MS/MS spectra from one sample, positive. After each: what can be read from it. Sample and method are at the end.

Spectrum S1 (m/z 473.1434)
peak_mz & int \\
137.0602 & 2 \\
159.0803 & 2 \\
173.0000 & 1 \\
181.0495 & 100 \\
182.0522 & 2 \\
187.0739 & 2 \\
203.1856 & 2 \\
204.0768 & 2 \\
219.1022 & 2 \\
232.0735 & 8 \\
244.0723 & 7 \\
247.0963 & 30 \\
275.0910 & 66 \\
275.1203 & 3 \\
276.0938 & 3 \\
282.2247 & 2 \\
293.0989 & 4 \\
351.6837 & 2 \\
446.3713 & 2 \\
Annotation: Composition C24H25O10+; not identified further. RT = 3.4 min

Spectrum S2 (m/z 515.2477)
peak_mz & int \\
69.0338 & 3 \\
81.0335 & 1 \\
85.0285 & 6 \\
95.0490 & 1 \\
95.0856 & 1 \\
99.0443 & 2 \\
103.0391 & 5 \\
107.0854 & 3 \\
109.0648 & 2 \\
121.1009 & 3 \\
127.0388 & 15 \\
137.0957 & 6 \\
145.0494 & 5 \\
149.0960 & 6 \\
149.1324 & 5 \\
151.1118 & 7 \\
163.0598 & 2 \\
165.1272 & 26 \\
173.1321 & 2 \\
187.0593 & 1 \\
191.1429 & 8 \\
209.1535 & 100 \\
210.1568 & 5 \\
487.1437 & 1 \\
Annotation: Composition C25H39O11+; not identified further. RT = 3.4 min

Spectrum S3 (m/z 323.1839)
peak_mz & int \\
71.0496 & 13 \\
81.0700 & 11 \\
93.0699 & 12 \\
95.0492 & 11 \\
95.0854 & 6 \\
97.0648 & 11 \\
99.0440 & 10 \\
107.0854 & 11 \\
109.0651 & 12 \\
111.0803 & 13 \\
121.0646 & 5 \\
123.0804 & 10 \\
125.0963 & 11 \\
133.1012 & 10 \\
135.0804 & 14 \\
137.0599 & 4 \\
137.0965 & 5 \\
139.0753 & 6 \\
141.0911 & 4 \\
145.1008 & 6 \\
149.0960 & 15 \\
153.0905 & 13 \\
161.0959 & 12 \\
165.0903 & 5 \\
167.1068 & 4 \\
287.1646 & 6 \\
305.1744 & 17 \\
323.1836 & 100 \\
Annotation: Tentative composition C18H27O5+. RT = 3.6 min

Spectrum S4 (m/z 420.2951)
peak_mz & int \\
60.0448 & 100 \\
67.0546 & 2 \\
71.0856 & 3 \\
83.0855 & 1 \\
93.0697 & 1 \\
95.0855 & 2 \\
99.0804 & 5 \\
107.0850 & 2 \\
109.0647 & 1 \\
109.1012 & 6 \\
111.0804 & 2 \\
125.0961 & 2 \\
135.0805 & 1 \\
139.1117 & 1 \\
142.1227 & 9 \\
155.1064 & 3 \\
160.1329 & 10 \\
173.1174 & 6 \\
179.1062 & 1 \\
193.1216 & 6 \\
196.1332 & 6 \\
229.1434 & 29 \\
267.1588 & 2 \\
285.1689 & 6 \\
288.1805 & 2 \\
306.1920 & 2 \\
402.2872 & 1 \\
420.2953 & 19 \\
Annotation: C21H42NO7+ fits the precursor and fragments; [M+H]+ of C21H41NO7. Structure not assigned. RT = 3.6 min

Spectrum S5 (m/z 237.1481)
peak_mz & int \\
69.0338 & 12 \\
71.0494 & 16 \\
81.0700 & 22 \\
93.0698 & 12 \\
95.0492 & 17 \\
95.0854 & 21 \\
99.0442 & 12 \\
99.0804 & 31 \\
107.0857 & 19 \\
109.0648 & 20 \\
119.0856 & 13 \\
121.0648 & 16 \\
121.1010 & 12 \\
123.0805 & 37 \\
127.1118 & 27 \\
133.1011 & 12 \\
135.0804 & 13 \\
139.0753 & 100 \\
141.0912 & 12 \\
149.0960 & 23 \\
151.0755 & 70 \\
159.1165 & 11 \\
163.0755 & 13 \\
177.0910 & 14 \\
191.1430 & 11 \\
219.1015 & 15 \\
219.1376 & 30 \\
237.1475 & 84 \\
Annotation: Main product ions: 219.1376 C14H19O2+, 151.0755 C9H11O2+, 139.0753 C8H11O2+, 123.0805 C8H11O+. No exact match. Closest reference: 1,7,7-Trimethyl-1,2,3,3a,5a,6,7,8-Octahydrocyclopenta[c]pentalene-4-Carboxylic Acid, CC1CCC2C(C(=O)O)=CC3CC(C)(C)CC132 ([M+H]+ 235.1693), shifted by +1.9793 (+O -CH2). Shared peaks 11, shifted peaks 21. Formula C14H20O3, [M+H]+. The formula is firmer than the structure. RT = 3.6 min

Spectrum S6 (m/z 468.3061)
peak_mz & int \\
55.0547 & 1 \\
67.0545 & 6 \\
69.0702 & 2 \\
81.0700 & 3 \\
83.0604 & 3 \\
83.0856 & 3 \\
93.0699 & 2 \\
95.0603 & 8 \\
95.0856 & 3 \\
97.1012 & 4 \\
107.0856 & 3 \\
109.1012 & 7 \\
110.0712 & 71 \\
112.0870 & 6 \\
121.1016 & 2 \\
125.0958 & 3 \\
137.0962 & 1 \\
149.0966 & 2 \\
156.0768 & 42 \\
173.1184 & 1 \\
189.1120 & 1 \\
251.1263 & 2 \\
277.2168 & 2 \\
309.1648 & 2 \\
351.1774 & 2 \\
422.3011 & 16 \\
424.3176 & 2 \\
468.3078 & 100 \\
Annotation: Likely formula C24H41N3O6 ([M+H]+, ion C24H42N3O6+). RT = 3.7 min

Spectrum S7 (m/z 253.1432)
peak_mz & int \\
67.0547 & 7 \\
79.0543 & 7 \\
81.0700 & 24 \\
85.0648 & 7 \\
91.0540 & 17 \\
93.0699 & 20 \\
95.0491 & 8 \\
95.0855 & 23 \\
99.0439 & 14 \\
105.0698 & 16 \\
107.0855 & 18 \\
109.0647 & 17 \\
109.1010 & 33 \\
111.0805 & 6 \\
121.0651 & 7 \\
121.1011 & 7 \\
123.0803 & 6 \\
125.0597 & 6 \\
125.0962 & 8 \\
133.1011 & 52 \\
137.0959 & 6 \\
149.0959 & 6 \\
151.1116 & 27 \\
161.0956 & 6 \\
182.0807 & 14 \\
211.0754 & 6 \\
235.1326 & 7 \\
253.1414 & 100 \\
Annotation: Peaks explained: 151.1116 C10H15O+, 133.1011 C10H13+, 109.1010 C8H13+, 95.0855 C7H11+, 93.0699 C7H9+, 81.0700 C6H9+. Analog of Jasmonic acid (CCC=CCC1C(=O)CCC1CC(=O)O); mass difference +42.0106, +C2H2O. 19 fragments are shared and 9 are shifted. Formula C14H20O4, [M+H]+. Treat the relationship as a lead only. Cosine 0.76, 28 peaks. RT = 3.8 min

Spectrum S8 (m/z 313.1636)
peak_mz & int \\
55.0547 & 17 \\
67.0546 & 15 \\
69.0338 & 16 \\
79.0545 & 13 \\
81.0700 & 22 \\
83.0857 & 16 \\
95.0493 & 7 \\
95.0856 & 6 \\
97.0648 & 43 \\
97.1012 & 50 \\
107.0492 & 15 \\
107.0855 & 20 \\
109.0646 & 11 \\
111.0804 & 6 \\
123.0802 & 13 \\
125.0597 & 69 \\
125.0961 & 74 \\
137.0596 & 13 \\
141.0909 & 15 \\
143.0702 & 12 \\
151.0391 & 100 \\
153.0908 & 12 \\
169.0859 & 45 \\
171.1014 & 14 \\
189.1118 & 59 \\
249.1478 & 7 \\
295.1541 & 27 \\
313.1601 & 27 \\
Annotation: Composition C16H25O6+; not identified further. RT = 3.8 min

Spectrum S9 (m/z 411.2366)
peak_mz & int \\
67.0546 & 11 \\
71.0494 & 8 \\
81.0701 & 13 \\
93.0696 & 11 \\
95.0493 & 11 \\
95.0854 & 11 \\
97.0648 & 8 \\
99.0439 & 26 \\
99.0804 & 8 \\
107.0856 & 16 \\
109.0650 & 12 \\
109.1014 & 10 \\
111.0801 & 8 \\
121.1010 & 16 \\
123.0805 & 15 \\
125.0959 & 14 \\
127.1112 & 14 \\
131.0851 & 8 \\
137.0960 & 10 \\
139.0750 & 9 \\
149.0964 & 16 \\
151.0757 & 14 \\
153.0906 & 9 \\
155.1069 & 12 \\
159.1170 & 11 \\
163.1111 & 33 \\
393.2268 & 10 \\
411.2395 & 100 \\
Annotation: Fragment formulas: 163.1111 C11H15O+, 121.1010 C9H13+, 107.0856 C8H11+, 99.0439 C5H7O2+. Composition C22H35O7+; not identified further. RT = 3.9 min

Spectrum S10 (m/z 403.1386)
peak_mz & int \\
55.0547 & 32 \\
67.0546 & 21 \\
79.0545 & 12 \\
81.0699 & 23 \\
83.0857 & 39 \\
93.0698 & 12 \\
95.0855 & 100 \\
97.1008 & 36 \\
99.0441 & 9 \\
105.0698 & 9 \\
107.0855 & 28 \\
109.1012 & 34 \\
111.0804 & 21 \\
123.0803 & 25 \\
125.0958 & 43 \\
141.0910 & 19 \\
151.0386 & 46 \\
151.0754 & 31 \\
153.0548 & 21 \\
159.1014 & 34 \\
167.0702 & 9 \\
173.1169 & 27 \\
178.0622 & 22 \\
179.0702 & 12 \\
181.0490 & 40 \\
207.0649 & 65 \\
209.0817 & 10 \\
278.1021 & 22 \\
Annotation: Tentative composition C21H23O8+. This ion alone may not settle the call. RT = 3.9 min

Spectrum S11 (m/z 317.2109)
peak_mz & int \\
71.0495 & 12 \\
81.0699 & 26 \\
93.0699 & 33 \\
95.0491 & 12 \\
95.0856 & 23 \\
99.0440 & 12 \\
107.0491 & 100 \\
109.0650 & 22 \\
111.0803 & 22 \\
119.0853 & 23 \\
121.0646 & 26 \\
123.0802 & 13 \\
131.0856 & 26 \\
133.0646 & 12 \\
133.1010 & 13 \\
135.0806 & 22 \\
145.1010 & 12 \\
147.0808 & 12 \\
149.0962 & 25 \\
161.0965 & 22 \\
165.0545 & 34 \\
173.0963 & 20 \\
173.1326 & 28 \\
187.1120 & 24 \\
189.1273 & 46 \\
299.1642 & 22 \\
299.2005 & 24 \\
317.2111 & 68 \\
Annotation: Fragment formulas: 189.1273 C13H17O+, 165.0545 C9H9O3+, 107.0491 C7H7O+, 93.0699 C7H9+. Likely formula C20H28O3 ([M+H]+, ion C20H29O3+). RT = 3.9 min

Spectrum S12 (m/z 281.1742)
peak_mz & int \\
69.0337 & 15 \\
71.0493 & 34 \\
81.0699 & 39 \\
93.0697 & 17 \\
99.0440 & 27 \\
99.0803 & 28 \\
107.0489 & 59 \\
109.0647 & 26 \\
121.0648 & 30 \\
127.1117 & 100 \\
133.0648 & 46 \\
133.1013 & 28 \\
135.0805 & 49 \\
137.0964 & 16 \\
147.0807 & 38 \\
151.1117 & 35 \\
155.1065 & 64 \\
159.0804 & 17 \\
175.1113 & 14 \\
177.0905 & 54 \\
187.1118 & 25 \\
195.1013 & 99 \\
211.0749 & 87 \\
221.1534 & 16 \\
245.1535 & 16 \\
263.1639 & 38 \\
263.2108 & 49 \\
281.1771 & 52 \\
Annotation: Assigned ions: 195.1013 C11H15O3+, 155.1065 C9H15O2+, 127.1117 C8H15O+, 107.0489 C7H7O+. Likely formula C16H24O4 ([M+H]+, ion C16H25O4+). RT = 4.0 min

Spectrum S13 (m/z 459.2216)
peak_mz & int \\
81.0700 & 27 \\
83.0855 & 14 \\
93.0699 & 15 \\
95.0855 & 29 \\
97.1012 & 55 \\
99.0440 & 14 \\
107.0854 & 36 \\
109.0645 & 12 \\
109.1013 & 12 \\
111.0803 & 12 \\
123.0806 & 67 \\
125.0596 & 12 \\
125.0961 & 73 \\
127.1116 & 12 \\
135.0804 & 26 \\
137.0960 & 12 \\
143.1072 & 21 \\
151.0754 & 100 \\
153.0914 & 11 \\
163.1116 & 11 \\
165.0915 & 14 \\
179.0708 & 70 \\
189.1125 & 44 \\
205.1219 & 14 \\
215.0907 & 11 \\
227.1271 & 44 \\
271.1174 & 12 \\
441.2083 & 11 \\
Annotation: Fragments: 189.1125 C9H17O4+, 179.0708 C10H11O3+, 151.0754 C9H11O2+, 125.0961 C8H13O+, 123.0806 C8H11O+, 97.1012 C7H13+. Likely formula C22H34O10 ([M+H]+, ion C22H35O10+). RT = 4.0 min

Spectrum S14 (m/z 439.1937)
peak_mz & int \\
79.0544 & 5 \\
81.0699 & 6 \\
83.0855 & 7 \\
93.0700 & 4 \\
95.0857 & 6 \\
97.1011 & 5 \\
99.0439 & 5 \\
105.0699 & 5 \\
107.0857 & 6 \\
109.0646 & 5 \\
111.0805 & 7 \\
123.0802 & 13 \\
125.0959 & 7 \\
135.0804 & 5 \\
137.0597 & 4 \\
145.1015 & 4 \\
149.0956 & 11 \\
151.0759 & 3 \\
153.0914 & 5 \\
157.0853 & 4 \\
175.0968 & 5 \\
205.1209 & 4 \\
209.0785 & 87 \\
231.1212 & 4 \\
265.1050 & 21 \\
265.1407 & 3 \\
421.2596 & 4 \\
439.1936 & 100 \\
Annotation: Likely formula C20H32O9 ([M+Na]+, ion C20H32NaO9+). RT = 4.0 min

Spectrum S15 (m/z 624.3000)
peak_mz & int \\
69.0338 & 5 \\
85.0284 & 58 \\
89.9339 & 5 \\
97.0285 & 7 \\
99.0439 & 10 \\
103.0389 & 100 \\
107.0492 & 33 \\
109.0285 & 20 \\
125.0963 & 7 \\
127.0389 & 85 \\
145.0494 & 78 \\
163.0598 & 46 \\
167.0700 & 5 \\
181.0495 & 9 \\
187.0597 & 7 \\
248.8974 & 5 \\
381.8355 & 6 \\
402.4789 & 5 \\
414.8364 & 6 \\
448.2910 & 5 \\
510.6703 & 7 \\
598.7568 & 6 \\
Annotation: Likely formula C31H42O12 ([M+NH4]+, ion C31H46NO12+). Class: Saccharolipids. RT = 4.1 min.
Structure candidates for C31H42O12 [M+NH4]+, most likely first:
- CC(O)(CC(=O)O)CC(=O)OCC1OC(OC(CCCCc2ccc(O)cc2)CCc2ccc(O)cc2)C(O)C(O)C1O (in silico), p=0.15
- other, p=0.85

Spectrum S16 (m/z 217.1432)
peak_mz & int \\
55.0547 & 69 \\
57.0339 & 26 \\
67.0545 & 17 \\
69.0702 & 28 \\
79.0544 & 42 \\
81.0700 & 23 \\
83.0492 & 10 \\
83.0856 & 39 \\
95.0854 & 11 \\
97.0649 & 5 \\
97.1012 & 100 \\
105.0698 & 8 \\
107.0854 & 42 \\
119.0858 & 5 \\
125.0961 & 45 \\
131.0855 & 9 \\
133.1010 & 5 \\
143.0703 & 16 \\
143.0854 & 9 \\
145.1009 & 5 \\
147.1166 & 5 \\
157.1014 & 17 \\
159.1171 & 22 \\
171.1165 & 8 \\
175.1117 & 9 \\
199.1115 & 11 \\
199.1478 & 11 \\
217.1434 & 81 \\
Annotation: Assigned ions: 125.0961 C8H13O+, 107.0854 C8H11+, 97.1012 C7H13+, 83.0856 C6H11+, 79.0544 C6H7+, 55.0547 C4H7+. Composition C11H21O4+; not identified further. RT = 4.1 min

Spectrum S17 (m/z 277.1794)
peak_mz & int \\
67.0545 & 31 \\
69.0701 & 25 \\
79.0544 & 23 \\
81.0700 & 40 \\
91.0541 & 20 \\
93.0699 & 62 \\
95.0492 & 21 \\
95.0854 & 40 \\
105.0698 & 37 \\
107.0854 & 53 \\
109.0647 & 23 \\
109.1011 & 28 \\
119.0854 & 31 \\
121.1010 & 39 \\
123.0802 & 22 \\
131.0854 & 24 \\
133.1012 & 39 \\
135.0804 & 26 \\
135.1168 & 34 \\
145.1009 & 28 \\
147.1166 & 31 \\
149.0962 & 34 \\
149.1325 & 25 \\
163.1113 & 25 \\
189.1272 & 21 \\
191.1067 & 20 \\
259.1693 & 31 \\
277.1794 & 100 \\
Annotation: Peaks explained: 107.0854 C8H11+, 95.0854 C7H11+, 93.0699 C7H9+, 81.0700 C6H9+. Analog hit: FA 18:2;O3 | [M+H-2H2O]+ | delta -16.0313 | -CH4. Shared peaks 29, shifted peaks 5. Ion formula C17H25O3+. The scaffold is a hypothesis. RT = 4.2 min

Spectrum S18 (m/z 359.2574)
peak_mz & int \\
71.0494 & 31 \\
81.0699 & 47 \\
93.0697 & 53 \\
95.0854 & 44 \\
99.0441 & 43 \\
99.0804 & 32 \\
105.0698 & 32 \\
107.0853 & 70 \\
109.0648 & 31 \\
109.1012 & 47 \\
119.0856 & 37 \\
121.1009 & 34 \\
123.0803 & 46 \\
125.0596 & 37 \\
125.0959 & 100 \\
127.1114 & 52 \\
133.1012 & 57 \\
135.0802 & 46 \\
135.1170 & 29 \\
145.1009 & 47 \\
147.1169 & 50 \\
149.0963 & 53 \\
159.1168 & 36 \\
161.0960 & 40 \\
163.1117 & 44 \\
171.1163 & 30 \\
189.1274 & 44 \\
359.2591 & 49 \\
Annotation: Tentative composition C23H35O3+. RT = 4.3 min

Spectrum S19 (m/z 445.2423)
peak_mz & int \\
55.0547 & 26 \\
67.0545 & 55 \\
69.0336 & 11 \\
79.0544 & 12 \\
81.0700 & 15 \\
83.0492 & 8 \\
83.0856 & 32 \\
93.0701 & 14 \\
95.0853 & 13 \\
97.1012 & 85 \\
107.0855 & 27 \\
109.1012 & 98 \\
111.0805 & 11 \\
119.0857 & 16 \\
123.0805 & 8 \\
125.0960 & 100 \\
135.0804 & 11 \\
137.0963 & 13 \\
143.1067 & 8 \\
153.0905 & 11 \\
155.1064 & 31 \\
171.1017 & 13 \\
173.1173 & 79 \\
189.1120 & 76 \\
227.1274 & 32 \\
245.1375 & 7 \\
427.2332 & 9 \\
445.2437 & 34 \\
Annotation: Assigned ions: 125.0960 C8H13O+, 109.1012 C8H13+. Likely formula C22H36O9 ([M+H]+, ion C22H37O9+). RT = 4.3 min

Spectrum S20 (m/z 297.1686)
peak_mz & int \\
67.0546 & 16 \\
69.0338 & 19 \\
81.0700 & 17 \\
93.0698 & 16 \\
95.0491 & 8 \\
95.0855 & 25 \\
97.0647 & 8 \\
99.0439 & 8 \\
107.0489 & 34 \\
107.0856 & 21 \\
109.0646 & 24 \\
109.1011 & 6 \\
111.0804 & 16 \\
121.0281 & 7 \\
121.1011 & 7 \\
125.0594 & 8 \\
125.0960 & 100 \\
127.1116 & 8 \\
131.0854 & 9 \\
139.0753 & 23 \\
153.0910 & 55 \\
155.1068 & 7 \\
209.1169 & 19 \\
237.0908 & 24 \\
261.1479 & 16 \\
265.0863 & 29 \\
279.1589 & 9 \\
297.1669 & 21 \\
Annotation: Composition C16H25O5+; not identified further. This ion alone may not settle the call. RT = 4.3 min

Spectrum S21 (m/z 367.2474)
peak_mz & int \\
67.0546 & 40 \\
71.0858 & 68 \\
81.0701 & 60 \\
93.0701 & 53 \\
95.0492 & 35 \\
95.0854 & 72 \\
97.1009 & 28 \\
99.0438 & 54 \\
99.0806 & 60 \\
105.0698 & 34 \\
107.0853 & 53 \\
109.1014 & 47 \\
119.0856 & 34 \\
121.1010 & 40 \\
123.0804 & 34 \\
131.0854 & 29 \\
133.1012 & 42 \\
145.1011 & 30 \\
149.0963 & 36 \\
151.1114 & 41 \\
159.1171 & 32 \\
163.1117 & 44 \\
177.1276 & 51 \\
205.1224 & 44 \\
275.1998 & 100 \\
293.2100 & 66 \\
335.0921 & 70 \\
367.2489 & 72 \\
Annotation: Fragment formulas: 275.1998 C18H27O2+, 95.0854 C7H11+, 71.0858 C5H11+. Composition C21H35O5+; not identified further. RT = 4.5 min

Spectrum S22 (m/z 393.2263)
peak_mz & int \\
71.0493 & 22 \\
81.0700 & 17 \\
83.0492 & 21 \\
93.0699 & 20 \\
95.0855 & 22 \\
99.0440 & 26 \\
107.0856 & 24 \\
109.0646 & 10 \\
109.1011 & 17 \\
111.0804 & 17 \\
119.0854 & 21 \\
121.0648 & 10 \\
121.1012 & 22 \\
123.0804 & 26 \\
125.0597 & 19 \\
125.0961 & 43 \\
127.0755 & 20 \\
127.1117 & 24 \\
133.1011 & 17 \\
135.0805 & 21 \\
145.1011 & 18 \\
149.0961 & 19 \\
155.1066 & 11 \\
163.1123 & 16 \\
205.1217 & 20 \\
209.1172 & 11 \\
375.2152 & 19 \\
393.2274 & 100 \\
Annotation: The ion is best explained as C22H33O6+. RT = 4.5 min

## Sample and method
Organism: Homo sapiens
MS platform: Q Exactive
Preparation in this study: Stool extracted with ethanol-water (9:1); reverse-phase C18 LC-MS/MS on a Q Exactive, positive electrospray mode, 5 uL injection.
Time: visit 2
Method: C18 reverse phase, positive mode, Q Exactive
Material: stool
Extract: ethanol-water (9:1)
Treatment: sleep restriction/sleep loss
Study: ONR Primary - Stool
Accession: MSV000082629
